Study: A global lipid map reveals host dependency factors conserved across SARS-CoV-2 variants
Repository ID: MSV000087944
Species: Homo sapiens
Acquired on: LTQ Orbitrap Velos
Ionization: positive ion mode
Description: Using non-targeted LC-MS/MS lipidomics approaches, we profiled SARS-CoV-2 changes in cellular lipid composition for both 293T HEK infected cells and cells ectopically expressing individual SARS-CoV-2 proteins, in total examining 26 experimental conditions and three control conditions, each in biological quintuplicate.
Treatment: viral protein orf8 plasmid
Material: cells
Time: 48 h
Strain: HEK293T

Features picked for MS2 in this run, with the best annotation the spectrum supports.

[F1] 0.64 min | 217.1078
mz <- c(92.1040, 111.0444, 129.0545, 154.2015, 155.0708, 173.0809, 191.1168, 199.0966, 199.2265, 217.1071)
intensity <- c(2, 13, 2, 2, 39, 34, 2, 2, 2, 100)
ion <- c(NA, "C6H7O2+", "C6H9O3+ (loss of C4H8O2)", NA, "C8H11O3+ (loss of C2H6O2)", "C8H13O4+ (loss of C2H4O)", NA, "C10H15O4+ (loss of H2O)", NA, "C10H17O5+ precursor")
Call: Formula C10H16O5 ([M+H]+), rings plus double bonds: 3. No structure assigned.

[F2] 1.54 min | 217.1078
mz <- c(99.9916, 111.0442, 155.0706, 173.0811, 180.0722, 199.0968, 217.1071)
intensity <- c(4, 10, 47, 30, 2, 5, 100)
ion <- c(NA, "C6H7O2+", "C8H11O3+ (loss of C2H6O2)", "C8H13O4+ (loss of C2H4O)", NA, "C10H15O4+ (loss of H2O)", "C10H17O5+ precursor")
Call: Level 4: C10H16O5 | [M+H]+.

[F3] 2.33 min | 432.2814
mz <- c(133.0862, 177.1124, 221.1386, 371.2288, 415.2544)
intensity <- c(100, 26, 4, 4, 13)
ion <- c("C6H13O3+", "C8H17O4+", NA, NA, "C18H39O10+ (loss of NH3)")
Call: C18H38O10, seen as [M+NH4]+; assigned to Nonaethylene glycol, OCCOCCOCCOCCOCCOCCOCCOCCOCCO.
Chance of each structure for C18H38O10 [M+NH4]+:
- 0.92 Nonaethylene glycol, OCCOCCOCCOCCOCCOCCOCCOCCOCCO
- 0.08 other

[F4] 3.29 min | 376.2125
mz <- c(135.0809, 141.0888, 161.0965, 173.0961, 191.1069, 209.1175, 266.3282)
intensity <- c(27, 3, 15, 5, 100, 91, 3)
ion <- c("C9H11O+", NA, "C11H13O+", "C12H13O+", "C12H15O2+", "C12H17O3+", NA)
Call: [M+NH4]+, C21H26O5, CC(C)(c1ccc(OCC(O)CO)cc1)c1ccc(OCC2CO2)cc1, Bisphenol A (2,3-dihydroxypropyl) glycidyl ether [level 2]

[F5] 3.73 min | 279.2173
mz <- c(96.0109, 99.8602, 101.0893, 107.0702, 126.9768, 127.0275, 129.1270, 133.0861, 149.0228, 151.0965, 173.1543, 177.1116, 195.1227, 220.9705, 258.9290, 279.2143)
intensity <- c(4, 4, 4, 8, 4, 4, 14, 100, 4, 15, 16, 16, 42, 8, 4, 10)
ion <- c(NA, NA, NA, "C4H11O3+", NA, NA, "C8H17O+", "C6H13O3+", NA, "C6H15O4+", "C10H21O2+", "C8H17O4+", "C8H19O5+ (loss of C6H12)", NA, NA, "C14H31O5+ precursor")
Call: Likely formula C14H30O5 ([M+H]+, ion C14H31O5+).
Chance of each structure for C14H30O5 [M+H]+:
- 0.13 2-[2-[2-(2-hexoxyethoxy)ethoxy]ethoxy]ethanol, CCCCCCOCCOCCOCCOCCO (in silico)
- 0.06 2-[2-[2-[2-(3-methylpentoxy)ethoxy]ethoxy]ethoxy]ethanol, CCC(C)CCOCCOCCOCCOCCO
- 0.03 2-[2-[2-[2-(4-methylpentoxy)ethoxy]ethoxy]ethoxy]ethanol, CC(C)CCCOCCOCCOCCOCCO
- 0.78 other

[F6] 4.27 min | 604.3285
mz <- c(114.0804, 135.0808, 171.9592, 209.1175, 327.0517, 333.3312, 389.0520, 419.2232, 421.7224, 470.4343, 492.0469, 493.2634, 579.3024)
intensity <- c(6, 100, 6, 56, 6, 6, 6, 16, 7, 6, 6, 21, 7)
ion <- c(NA, "C9H11O+", NA, "C12H17O3+", NA, NA, NA, "C27H31O4+", NA, NA, NA, "C33H35NO3+•", NA)
Call: Composition C36H46NO7+; not identified further.

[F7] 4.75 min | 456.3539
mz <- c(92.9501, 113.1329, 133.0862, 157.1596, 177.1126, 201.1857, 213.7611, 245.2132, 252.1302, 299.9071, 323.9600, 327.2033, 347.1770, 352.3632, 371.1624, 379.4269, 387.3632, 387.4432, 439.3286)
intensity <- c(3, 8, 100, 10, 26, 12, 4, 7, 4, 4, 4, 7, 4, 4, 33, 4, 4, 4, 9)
ion <- c(NA, "C8H17+", "C6H13O3+", "C10H21O+", "C8H17O4+", "C12H25O2+", NA, NA, NA, NA, NA, NA, NA, NA, NA, NA, NA, NA, "C22H47O8+ (loss of NH3)")
Call: Likely formula C22H46O8 ([M+NH4]+, ion C22H50NO8+). Class: Organooxygen compounds.
Chance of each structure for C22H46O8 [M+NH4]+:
- 0.30 CCCCCCCCOCCOCCOCCOCCOCCOCCOCCO
- 0.04 CCCCC(CC)COCCOCCOCCOCCOCCOCCOCCO
- 0.66 other

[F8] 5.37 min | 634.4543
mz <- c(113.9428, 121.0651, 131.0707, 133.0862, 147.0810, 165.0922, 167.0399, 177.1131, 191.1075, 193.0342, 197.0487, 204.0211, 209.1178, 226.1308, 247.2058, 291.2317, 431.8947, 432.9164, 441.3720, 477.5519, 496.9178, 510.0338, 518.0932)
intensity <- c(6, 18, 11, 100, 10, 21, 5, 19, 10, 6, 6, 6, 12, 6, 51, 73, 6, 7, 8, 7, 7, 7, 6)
ion <- c(NA, "C8H9O+", "C6H11O3+", "C6H13O3+", "C10H11O+", "C10H13O2+", NA, "C8H17O4+", "C12H15O2+", "C6H9O7+", NA, NA, "C12H17O3+", NA, "C17H27O+", "C19H31O2+", NA, NA, NA, NA, NA, NA, NA)
Call: [M+NH4]+ of C33H60O10: Nonoxynol-9, CCCCCCCCCc1ccc(OCCOCCOCCOCCOCCOCCOCCOCCOCCO)cc1, or an isomer much like it. Class: Phenol ethers.
Chance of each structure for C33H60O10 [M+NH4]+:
- 0.37 Nonoxynol-9, CCCCCCCCCc1ccc(OCCOCCOCCOCCOCCOCCOCCOCCOCCO)cc1
- 0.06 CCC(C)CC(C)(CC)c1ccc(OCCOCCOCCOCCOCCOCCOCCOCCOCCO)cc1
- 0.05 CCC(C)CCC(CC)c1ccc(OCCOCCOCCOCCOCCOCCOCCOCCOCCO)cc1
- 0.04 CCCCCCC(C)(C)c1ccc(OCCOCCOCCOCCOCCOCCOCCOCCOCCO)cc1
- 0.48 other

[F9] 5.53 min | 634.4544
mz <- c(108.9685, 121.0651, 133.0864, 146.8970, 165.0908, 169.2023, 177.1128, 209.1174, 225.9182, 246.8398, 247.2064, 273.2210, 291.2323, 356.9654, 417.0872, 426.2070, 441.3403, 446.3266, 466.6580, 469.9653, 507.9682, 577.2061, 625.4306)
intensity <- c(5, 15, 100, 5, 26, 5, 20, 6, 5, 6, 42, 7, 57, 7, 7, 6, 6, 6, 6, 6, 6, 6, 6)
ion <- c(NA, "C8H9O+", "C6H13O3+", NA, "C10H13O2+", NA, "C8H17O4+", "C12H17O3+", NA, NA, "C17H27O+", "C19H29O+", "C19H31O2+", NA, NA, NA, NA, NA, NA, NA, NA, NA, NA)
Call: [M+NH4]+ of C33H60O10: Nonoxynol-9, CCCCCCCCCc1ccc(OCCOCCOCCOCCOCCOCCOCCOCCOCCO)cc1, or an isomer much like it.
Chance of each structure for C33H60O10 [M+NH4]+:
- 0.36 Nonoxynol-9, CCCCCCCCCc1ccc(OCCOCCOCCOCCOCCOCCOCCOCCOCCO)cc1
- 0.06 CCC(C)CC(C)(CC)c1ccc(OCCOCCOCCOCCOCCOCCOCCOCCOCCO)cc1
- 0.05 CCC(C)CCC(CC)c1ccc(OCCOCCOCCOCCOCCOCCOCCOCCOCCO)cc1
- 0.04 CCCCCCC(C)(C)c1ccc(OCCOCCOCCOCCOCCOCCOCCOCCOCCO)cc1
- 0.49 other

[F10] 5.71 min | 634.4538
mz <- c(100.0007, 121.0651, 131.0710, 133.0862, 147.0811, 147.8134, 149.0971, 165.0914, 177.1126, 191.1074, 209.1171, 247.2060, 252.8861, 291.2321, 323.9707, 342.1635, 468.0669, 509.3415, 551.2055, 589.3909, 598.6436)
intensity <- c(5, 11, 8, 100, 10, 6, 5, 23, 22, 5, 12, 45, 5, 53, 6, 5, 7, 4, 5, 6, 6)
ion <- c(NA, "C8H9O+", "C6H11O3+", "C6H13O3+", "C10H11O+", NA, "C10H13O+", "C10H13O2+", "C8H17O4+", "C12H15O2+", "C12H17O3+", "C17H27O+", NA, "C19H31O2+", NA, NA, NA, NA, NA, NA, NA)
Call: [M+NH4]+ of C33H60O10: Nonoxynol-9, CCCCCCCCCc1ccc(OCCOCCOCCOCCOCCOCCOCCOCCOCCO)cc1, or an isomer much like it.
Chance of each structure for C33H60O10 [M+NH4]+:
- 0.37 Nonoxynol-9, CCCCCCCCCc1ccc(OCCOCCOCCOCCOCCOCCOCCOCCOCCO)cc1
- 0.06 CCC(C)CC(C)(CC)c1ccc(OCCOCCOCCOCCOCCOCCOCCOCCOCCO)cc1
- 0.05 CCC(C)CCC(CC)c1ccc(OCCOCCOCCOCCOCCOCCOCCOCCOCCO)cc1
- 0.04 CCCCCCC(C)(C)c1ccc(OCCOCCOCCOCCOCCOCCOCCOCCOCCO)cc1
- 0.48 other

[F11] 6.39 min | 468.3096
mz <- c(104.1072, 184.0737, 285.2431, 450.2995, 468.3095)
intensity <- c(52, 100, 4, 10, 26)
ion <- c("C5H14NO+", "C5H15NO4P+", NA, "C22H45NO6P+ (loss of H2O)", "C22H47NO7P+ precursor")
Call: [M+H]+ of LPC 14:0, C22H46NO7P (rule-based lipid annotation). The spectrum gives chain length, not branching or attachment site.

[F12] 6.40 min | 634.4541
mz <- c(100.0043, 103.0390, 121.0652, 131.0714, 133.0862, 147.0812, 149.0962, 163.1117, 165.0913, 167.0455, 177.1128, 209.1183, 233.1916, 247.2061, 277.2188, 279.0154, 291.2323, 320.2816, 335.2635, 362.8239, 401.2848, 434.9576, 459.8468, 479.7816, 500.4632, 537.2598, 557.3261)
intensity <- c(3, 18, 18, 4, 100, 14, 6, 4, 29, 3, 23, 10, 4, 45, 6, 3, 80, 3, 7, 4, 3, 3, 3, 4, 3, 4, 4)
ion <- c(NA, "C4H7O3+", "C8H9O+", NA, "C6H13O3+", "C10H11O+", "C10H13O+", "C11H15O+", "C10H13O2+", NA, "C8H17O4+", "C12H17O3+", NA, "C17H27O+", NA, NA, "C19H31O2+", NA, NA, NA, NA, NA, NA, NA, NA, NA, NA)
Call: [M+NH4]+ of C33H60O10: Nonoxynol-9, CCCCCCCCCc1ccc(OCCOCCOCCOCCOCCOCCOCCOCCOCCO)cc1, or an isomer much like it. Class: Phenol ethers.
Chance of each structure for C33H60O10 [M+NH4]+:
- 0.37 Nonoxynol-9, CCCCCCCCCc1ccc(OCCOCCOCCOCCOCCOCCOCCOCCOCCO)cc1
- 0.06 CCC(C)CC(C)(CC)c1ccc(OCCOCCOCCOCCOCCOCCOCCOCCOCCO)cc1
- 0.05 CCC(C)CCC(CC)c1ccc(OCCOCCOCCOCCOCCOCCOCCOCCOCCO)cc1
- 0.04 CCCCCCC(C)(C)c1ccc(OCCOCCOCCOCCOCCOCCOCCOCCOCCO)cc1
- 0.48 other

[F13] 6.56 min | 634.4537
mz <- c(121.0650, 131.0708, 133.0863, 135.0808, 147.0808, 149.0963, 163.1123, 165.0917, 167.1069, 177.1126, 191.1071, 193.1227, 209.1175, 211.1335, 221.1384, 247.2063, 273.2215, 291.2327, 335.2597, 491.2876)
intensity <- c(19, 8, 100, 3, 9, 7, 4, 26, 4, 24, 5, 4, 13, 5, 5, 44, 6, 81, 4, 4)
ion <- c("C8H9O+", "C6H11O3+", "C6H13O3+", NA, "C10H11O+", "C10H13O+", NA, "C10H13O2+", "C10H15O2+", "C8H17O4+", "C12H15O2+", NA, "C12H17O3+", "C12H19O3+", "C10H21O5+", "C17H27O+", "C19H29O+", "C19H31O2+", "C21H35O3+", NA)
Call: [M+NH4]+ of C33H60O10: Nonoxynol-9, CCCCCCCCCc1ccc(OCCOCCOCCOCCOCCOCCOCCOCCOCCO)cc1, or an isomer much like it.
Chance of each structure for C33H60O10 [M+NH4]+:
- 0.38 Nonoxynol-9, CCCCCCCCCc1ccc(OCCOCCOCCOCCOCCOCCOCCOCCOCCO)cc1
- 0.06 CCC(C)CC(C)(CC)c1ccc(OCCOCCOCCOCCOCCOCCOCCOCCOCCO)cc1
- 0.05 CCC(C)CCC(CC)c1ccc(OCCOCCOCCOCCOCCOCCOCCOCCOCCO)cc1
- 0.04 CCCCCCC(C)(C)c1ccc(OCCOCCOCCOCCOCCOCCOCCOCCOCCO)cc1
- 0.47 other

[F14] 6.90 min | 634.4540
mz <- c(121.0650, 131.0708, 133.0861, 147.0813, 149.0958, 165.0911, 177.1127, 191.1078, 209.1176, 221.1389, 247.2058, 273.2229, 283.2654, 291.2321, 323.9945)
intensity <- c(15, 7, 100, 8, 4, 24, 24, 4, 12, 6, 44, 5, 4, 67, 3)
ion <- c("C8H9O+", "C6H11O3+", "C6H13O3+", "C10H11O+", NA, "C10H13O2+", "C8H17O4+", NA, "C12H17O3+", "C10H21O5+", "C17H27O+", NA, NA, "C19H31O2+", NA)
Call: [M+NH4]+ of C33H60O10: Nonoxynol-9, CCCCCCCCCc1ccc(OCCOCCOCCOCCOCCOCCOCCOCCOCCO)cc1, or an isomer much like it. Class: Phenol ethers.
Chance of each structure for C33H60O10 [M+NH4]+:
- 0.38 Nonoxynol-9, CCCCCCCCCc1ccc(OCCOCCOCCOCCOCCOCCOCCOCCOCCO)cc1
- 0.06 CCC(C)CC(C)(CC)c1ccc(OCCOCCOCCOCCOCCOCCOCCOCCOCCO)cc1
- 0.05 CCC(C)CCC(CC)c1ccc(OCCOCCOCCOCCOCCOCCOCCOCCOCCO)cc1
- 0.04 CCCCCCC(C)(C)c1ccc(OCCOCCOCCOCCOCCOCCOCCOCCOCCO)cc1
- 0.47 other

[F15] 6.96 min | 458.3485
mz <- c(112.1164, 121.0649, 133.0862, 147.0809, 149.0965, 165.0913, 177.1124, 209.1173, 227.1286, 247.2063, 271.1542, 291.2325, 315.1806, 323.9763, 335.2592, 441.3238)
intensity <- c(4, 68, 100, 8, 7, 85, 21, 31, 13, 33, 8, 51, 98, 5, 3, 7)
ion <- c(NA, "C8H9O+", NA, "C10H11O+", "C10H13O+", "C10H13O2+", NA, "C12H17O3+", "C12H19O4+", "C17H27O+", "C14H23O5+", NA, "C16H27O6+", NA, NA, NA)
Call: Likely formula C25H44O6 ([M+NH4]+, ion C25H48NO6+).
Chance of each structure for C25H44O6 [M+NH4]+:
- 0.43 CCCCCCC(C)(C)c1ccc(OCCOCCOCCOCCOCCO)cc1
- 0.11 CCCCCCCCCc1ccc(OCCOCCOCCOCCOCCO)cc1
- 0.04 CCCCCC(C)(CC)c1ccc(OCCOCCOCCOCCOCCO)cc1
- 0.04 CCC(C)CCC(CC)c1ccc(OCCOCCOCCOCCOCCO)cc1
- 0.38 other

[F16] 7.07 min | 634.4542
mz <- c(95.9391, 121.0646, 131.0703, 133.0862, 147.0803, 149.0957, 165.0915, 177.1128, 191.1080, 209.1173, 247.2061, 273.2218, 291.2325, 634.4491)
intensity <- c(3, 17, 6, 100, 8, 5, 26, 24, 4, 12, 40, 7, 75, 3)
ion <- c(NA, "C8H9O+", "C6H11O3+", "C6H13O3+", "C10H11O+", "C10H13O+", "C10H13O2+", "C8H17O4+", NA, "C12H17O3+", "C17H27O+", "C19H29O+", "C19H31O2+", "C33H64NO10+ precursor")
Call: [M+NH4]+ of C33H60O10: Nonoxynol-9, CCCCCCCCCc1ccc(OCCOCCOCCOCCOCCOCCOCCOCCOCCO)cc1, or an isomer much like it.
Chance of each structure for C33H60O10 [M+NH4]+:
- 0.38 Nonoxynol-9, CCCCCCCCCc1ccc(OCCOCCOCCOCCOCCOCCOCCOCCOCCO)cc1
- 0.06 CCC(C)CC(C)(CC)c1ccc(OCCOCCOCCOCCOCCOCCOCCOCCOCCO)cc1
- 0.05 CCC(C)CCC(CC)c1ccc(OCCOCCOCCOCCOCCOCCOCCOCCOCCO)cc1
- 0.04 CCCCCCC(C)(C)c1ccc(OCCOCCOCCOCCOCCOCCOCCOCCOCCO)cc1
- 0.47 other

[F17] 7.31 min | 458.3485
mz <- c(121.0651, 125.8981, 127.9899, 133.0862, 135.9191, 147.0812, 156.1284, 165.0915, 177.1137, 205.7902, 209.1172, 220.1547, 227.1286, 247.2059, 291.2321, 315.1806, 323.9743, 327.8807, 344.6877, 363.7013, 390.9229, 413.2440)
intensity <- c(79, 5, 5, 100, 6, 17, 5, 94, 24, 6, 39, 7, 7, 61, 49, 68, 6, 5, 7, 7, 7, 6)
ion <- c("C8H9O+", NA, NA, NA, NA, "C10H11O+", NA, "C10H13O2+", NA, NA, "C12H17O3+", "C10H22NO4+", "C12H19O4+", "C17H27O+", NA, "C16H27O6+", NA, NA, NA, NA, NA, NA)
Call: Likely formula C25H44O6 ([M+NH4]+, ion C25H48NO6+).
Chance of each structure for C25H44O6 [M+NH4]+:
- 0.43 CCCCCCC(C)(C)c1ccc(OCCOCCOCCOCCOCCO)cc1
- 0.11 CCCCCCCCCc1ccc(OCCOCCOCCOCCOCCO)cc1
- 0.04 CCCCCC(C)(CC)c1ccc(OCCOCCOCCOCCOCCO)cc1
- 0.04 CCC(C)CCC(CC)c1ccc(OCCOCCOCCOCCOCCO)cc1
- 0.38 other

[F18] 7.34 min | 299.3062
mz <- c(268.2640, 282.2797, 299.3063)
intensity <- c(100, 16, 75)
ion <- c("C17H34NO+ (loss of CH5N)", "C18H36NO+ (loss of NH3)", "C18H39N2O+ precursor")
Call: Likely formula C18H38N2O ([M+H]+, ion C18H39N2O+).
Chance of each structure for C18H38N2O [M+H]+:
- 0.42 N-[3-(methylamino)propyl]tetradecanamide, CCCCCCCCCCCCCC(=O)NCCCNC
- 0.58 other

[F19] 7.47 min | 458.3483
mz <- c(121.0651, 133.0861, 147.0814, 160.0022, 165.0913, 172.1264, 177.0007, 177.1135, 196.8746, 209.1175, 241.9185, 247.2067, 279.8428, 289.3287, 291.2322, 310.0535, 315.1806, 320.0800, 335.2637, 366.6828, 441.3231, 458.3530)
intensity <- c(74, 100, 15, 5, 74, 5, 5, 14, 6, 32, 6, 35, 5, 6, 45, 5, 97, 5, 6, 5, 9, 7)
ion <- c("C8H9O+", NA, "C10H11O+", NA, "C10H13O2+", NA, NA, NA, NA, "C12H17O3+", NA, "C17H27O+", NA, NA, NA, NA, "C16H27O6+", NA, NA, NA, "C25H45O6+ (loss of NH3)", "C25H48NO6+ precursor")
Call: Likely formula C25H44O6 ([M+NH4]+, ion C25H48NO6+).
Chance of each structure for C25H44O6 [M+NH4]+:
- 0.43 CCCCCCC(C)(C)c1ccc(OCCOCCOCCOCCOCCO)cc1
- 0.11 CCCCCCCCCc1ccc(OCCOCCOCCOCCOCCO)cc1
- 0.04 CCCCCC(C)(CC)c1ccc(OCCOCCOCCOCCOCCO)cc1
- 0.04 CCC(C)CCC(CC)c1ccc(OCCOCCOCCOCCOCCO)cc1
- 0.38 other

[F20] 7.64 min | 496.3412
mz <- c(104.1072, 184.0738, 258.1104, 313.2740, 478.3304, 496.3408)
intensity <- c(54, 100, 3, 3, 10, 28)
ion <- c("C5H14NO+", "C5H15NO4P+", NA, NA, "C24H49NO6P+ (loss of H2O)", "C24H51NO7P+ precursor")
Call: lysophosphatidylcholine; LPC 16:0; C24H50NO7P; [M+H]+. Branching and the place of the chain on the backbone are not determined.

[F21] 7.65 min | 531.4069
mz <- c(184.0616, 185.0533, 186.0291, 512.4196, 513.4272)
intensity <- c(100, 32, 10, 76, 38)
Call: No annotation.

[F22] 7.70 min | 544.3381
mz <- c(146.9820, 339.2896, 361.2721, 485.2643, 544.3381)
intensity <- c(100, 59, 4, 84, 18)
ion <- c("C2H5NaO4P+", "C21H39O3+", NA, "C23H43NaO7P+ (loss of C3H9N)", "C26H52NNaO7P+ precursor")
Call: Likely formula C26H52NO7P ([M+Na]+, ion C26H52NNaO7P+).
